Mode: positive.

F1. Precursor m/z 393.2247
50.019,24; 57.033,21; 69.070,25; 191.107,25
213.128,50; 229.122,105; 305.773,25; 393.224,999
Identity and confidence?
Not annotated. RT = 5.2 min

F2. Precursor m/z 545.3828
67.055,676 [C5H7+]; 71.086,392 [C5H11+]; 79.054,382 [C6H7+]; 81.070,975 [C6H9+]
83.086,379 [C6H11+]; 91.054,419 [C7H7+]; 93.070,783 [C7H9+]; 95.085,507 [C7H11+]
99.080,365 [C6H11O+]; 107.085,483 [C8H11+]; 111.081,424 [C7H11O+]; 121.101,306 [C9H13+]
135.117,331 [C10H15+]; 147.044,999 [C9H7O2+]; 149.133,328 [C11H17+]; 151.112,312 [C10H15O+]
277.215,859 [C18H29O2+]; 545.382,446 [C33H53O6+ precursor]
Best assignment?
Composition C33H53O6+; not identified further. (p = 0.91). RT = 5.6 min

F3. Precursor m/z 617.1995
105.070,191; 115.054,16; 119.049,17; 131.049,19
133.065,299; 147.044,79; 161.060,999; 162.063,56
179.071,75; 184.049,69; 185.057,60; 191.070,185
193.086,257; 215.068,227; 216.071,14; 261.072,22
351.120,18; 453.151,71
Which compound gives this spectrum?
Unassigned. RT = 5.4 min

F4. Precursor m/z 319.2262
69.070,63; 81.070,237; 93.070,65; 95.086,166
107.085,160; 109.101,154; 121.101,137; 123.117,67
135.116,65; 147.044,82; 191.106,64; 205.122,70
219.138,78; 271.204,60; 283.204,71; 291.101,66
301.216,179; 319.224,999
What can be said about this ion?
Unassigned. RT = 5.2 min

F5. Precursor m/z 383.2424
67.054,56 [C5H7+]; 71.086,204 [C5H11+]; 81.070,76 [C6H9+]; 93.070,73 [C7H9+]
95.086,64 [C7H11+]; 99.080,176 [C6H11O+]; 109.101,86 [C8H13+]; 125.096,63 [C8H13O+]
167.070,57 [C9H11O3+]; 193.122,999 [C12H17O2+]; 291.195,249 [C18H27O3+]; 309.208,50
383.243,266 [C21H35O6+ precursor]
Annotation?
Ion formula probably C21H35O6+. (p = 0.78). RT = 5.6 min

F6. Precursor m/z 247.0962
124.087,74; 145.065,53 [C10H9O+]; 159.080,549 [C11H11O+]; 161.060,247 [C10H9O2+]
161.096,249 [C11H13O+]; 175.075,305 [C11H11O2+]; 176.083,999 [C11H12O2+•]; 177.054,57 [C10H9O3+]
177.089,65; 187.075,643 [C12H11O2+]; 189.090,193 [C12H13O2+]; 190.062,402 [C11H10O3+•]
191.106,709 [C12H15O2+]; 201.091,80 [C13H13O2+]; 219.082,64; 219.101,331 [C13H15O3+]
229.085,60 [C14H13O3+]; 247.097,557 [C14H15O4+ precursor]
Best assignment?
Composition C14H15O4+; not identified further. (p = 0.99). RT = 5.5 min

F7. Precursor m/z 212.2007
55.055,20 [C4H7+]; 57.070,75 [C4H9+]; 67.055,13 [C5H7+]; 71.086,346 [C5H11+]
81.070,27 [C6H9+]; 83.086,64 [C6H11+]; 88.112,346 [C5H14N+]; 88.953,19
93.070,22 [C7H9+]; 97.101,81 [C7H13+]; 107.085,21 [C8H11+]; 121.102,13
125.096,54 [C8H13O+]; 142.123,59 [C8H16NO+]; 143.085,15; 149.132,22 [C11H17+]
156.138,28 [C9H18NO+]; 212.201,999 [C13H26NO+ precursor]
What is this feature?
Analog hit: 3-hydroxynonanoyl amylamine | CCCCCCC(O)CC(=O)NCCCCC | [M+H-H2O]+ | delta -14.0157 | -CH2. That gives C13H26NO+. The formula is firmer than the structure. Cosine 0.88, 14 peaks. RT = 5.5 min

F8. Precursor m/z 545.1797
91.054,21; 119.049,100 [C8H7O+]; 147.044,999 [C9H7O2+]; 248.083,22
288.076,20; 289.085,24; 305.081,22; 306.087,53
307.096,44 [C19H15O4+]; 321.111,63 [C20H17O4+]; 323.091,21; 329.100,24
335.092,29; 337.106,23; 349.107,134 [C21H17O5+]; 350.112,47
369.133,58 [C21H21O6+]; 381.133,131 [C22H21O6+]
What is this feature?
Composition C31H29O9+; not identified further. (p = 0.92). RT = 5.2 min

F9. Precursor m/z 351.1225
67.055,113 [C5H7+]; 81.070,155 [C6H9+]; 93.070,106 [C7H9+]; 107.086,108 [C8H11+]
121.101,97 [C9H13+]; 147.116,83; 231.081,95; 273.090,100 [C19H13O2+]
276.077,194 [C18H12O3+•]; 277.216,195; 289.086,93 [C19H13O3+]; 290.094,150 [C19H14O3+•]
291.100,238 [C19H15O3+]; 301.086,131 [C20H13O3+]; 304.072,82; 319.096,999 [C20H15O4+]
320.103,252 [C20H16O4+•]; 351.124,503 [C21H19O5+ precursor]
Annotation?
Ion formula probably C21H19O5+. (p = 0.71). RT = 5.5 min

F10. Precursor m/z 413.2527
55.055,85 [C4H7+]; 67.055,712 [C5H7+]; 69.070,94 [C5H9+]; 81.070,961 [C6H9+]
93.070,117 [C7H9+]; 95.085,999 [C7H11+]; 97.102,66 [C7H13+]; 107.086,86 [C8H11+]
109.101,387 [C8H13+]; 121.102,97 [C9H13+]; 123.117,192 [C9H15+]; 135.117,79 [C10H15+]
137.133,74 [C10H17+]; 149.133,67 [C11H17+]; 173.133,80 [C13H17+]; 238.191,57
279.232,251 [C18H31O2+]; 356.879,58
What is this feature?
C22H37O7+; most likely C22H36O7 as [M+H]+. No structure assigned. (p = 0.94). RT = 5.3 min

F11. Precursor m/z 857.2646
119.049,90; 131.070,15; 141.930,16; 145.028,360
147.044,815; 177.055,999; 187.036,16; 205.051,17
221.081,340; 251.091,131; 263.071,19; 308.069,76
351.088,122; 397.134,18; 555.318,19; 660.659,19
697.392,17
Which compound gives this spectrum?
No confident match or formula. RT = 5.2 min

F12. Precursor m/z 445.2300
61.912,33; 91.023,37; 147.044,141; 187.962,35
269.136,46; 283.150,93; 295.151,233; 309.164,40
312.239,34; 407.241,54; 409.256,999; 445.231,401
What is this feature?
Unknown. RT = 5.4 min

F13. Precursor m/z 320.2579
62.060,999 [C2H8NO+]; 67.055,80 [C5H7+]; 81.070,77 [C6H9+]; 93.070,73 [C7H9+]
121.101,103 [C9H13+]; 124.003,53; 125.831,50; 133.102,47 [C10H13+]
135.117,66 [C10H15+]; 161.133,98 [C12H17+]; 175.149,87 [C13H19+]; 259.206,86 [C18H27O+]
261.091,103; 275.867,51; 320.258,360 [C20H34NO2+ precursor]
What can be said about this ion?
Fragments are those of a N-acylethanolamine. Mass fits NAE 18:4, C20H33NO2, as [M+H]+. RT = 5.3 min

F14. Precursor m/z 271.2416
81.070,101 [C6H9+]; 95.085,160 [C7H11+]; 105.070,63 [C8H9+]; 107.085,108 [C8H11+]
109.101,225 [C8H13+]; 119.086,83 [C9H11+]; 121.101,99 [C9H13+]; 123.117,85 [C9H15+]
133.101,67 [C10H13+]; 147.117,89 [C11H15+]; 149.133,132 [C11H17+]; 161.133,136 [C12H17+]
163.148,152 [C12H19+]; 175.148,143 [C13H19+]; 189.164,77 [C14H21+]; 201.164,118 [C15H21+]
215.179,139 [C16H23+]; 271.242,999 [C20H31+ precursor]
Best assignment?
Composition C20H31+; not identified further. (p = 1.00). RT = 5.6 min

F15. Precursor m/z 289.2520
67.055,70 [C5H7+]; 69.070,67 [C5H9+]; 81.070,223 [C6H9+]; 93.070,117 [C7H9+]
95.085,220 [C7H11+]; 107.085,214 [C8H11+]; 109.101,190 [C8H13+]; 119.085,67 [C9H11+]
121.101,150 [C9H13+]; 123.117,204 [C9H15+]; 135.117,108 [C10H15+]; 147.117,81 [C11H15+]
149.132,430 [C11H17+]; 161.132,79 [C12H17+]; 163.148,999 [C12H19+]; 175.148,102 [C13H19+]
271.241,149 [C20H31+]; 289.252,581 [C20H33O+ precursor]
Which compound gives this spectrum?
Composition C20H33O+; not identified further. (p = 1.00). RT = 5.6 min

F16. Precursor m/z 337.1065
62.060,87; 79.058,46; 161.061,70; 177.055,217 [C10H9O3+]
198.163,45; 234.067,77; 249.090,48 [C17H13O2+]; 274.063,44
277.086,352 [C18H13O3+]; 290.057,279 [C18H10O4+•]; 294.089,75; 294.267,44
305.080,802 [C19H13O4+]; 309.111,86 [C19H17O4+]; 319.097,79 [C20H15O4+]; 334.949,45
337.107,999 [C20H17O5+ precursor]
Which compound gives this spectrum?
Composition C20H17O5+; not identified further. (p = 1.00). RT = 5.3 min

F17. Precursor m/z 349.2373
81.070,324 [C6H9+]; 91.054,112 [C7H7+]; 93.070,311 [C7H9+]; 95.085,309 [C7H11+]
105.070,279 [C8H9+]; 107.085,237 [C8H11+]; 109.065,115 [C7H9O+]; 109.101,204 [C8H13+]
119.085,125 [C9H11+]; 121.101,134 [C9H13+]; 131.085,225 [C10H11+]; 133.101,235 [C10H13+]
145.101,133 [C11H13+]; 147.117,263 [C11H15+]; 163.111,132 [C11H15O+]; 257.190,135 [C18H25O+]
275.200,999 [C18H27O2+]; 349.238,235 [C21H33O4+ precursor]
Annotation?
Composition C21H33O4+; not identified further. (p = 1.00). RT = 5.4 min.
Ranked candidates for C21H34O5 [M+H-H2O]+: CCC=CCC1C(=O)C=CC1CCCCCCCC(=O)OCC(O)CO, p=0.38 | not listed, p=0.62

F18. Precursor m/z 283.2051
81.070,171 [C6H9+]; 93.070,61 [C7H9+]; 95.085,153 [C7H11+]; 107.086,64 [C8H11+]
109.101,63 [C8H13+]; 131.085,73 [C10H11+]; 145.101,74 [C11H13+]; 159.117,94 [C12H15+]
187.112,61 [C13H15O+]; 187.148,168 [C14H19+]; 195.116,241 [C15H15+]; 209.133,70 [C16H17+]
213.128,83 [C15H17O+]; 223.075,79; 225.164,61 [C17H21+]; 255.212,69
265.195,350 [C20H25+]; 283.205,999 [C20H27O+ precursor]
What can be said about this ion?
Ion formula probably C20H27O+. May be an in-source fragment. (p = 0.84). RT = 5.2 min

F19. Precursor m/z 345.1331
131.049,169 [C9H7O+]; 179.086,23; 191.070,216 [C11H11O3+]; 207.081,25
225.091,80 [C15H13O2+]; 253.086,84 [C16H13O3+]; 254.092,24; 267.103,33
270.089,54; 281.081,26; 285.111,132 [C17H17O4+]; 295.096,154 [C18H15O4+]
299.092,31; 313.107,999 [C18H17O5+]; 314.112,175; 329.064,108
330.070,24; 345.134,163 [C19H21O6+ precursor]
Best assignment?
Composition C19H21O6+; not identified further. (p = 0.99). RT = 5.2 min

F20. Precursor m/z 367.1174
147.044,127 [C9H7O2+]; 218.072,45; 219.080,39; 236.083,36
247.075,43 [C17H11O2+]; 261.091,121 [C18H13O2+]; 264.077,60; 277.085,38
278.094,66; 289.085,181 [C19H13O3+]; 292.073,62; 293.080,45 [C18H13O4+]
307.096,171 [C19H15O4+]; 308.102,45; 317.080,129 [C20H13O4+]; 335.091,999 [C20H15O5+]
336.096,111; 367.117,127 [C21H19O6+ precursor]
What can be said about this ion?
Composition C21H19O6+; not identified further. (p = 0.99). RT = 5.2 min

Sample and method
Source given for the study: C57BL/6N
Acquired on: Q Exactive
Extract: methanol-water (1:1)
Material: rodent bedding
Latitude and longitude as deposited: 42.06 N, 87.67 W
Method: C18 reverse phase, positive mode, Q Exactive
Time: necropsy
Title: ONR Primary - Stool
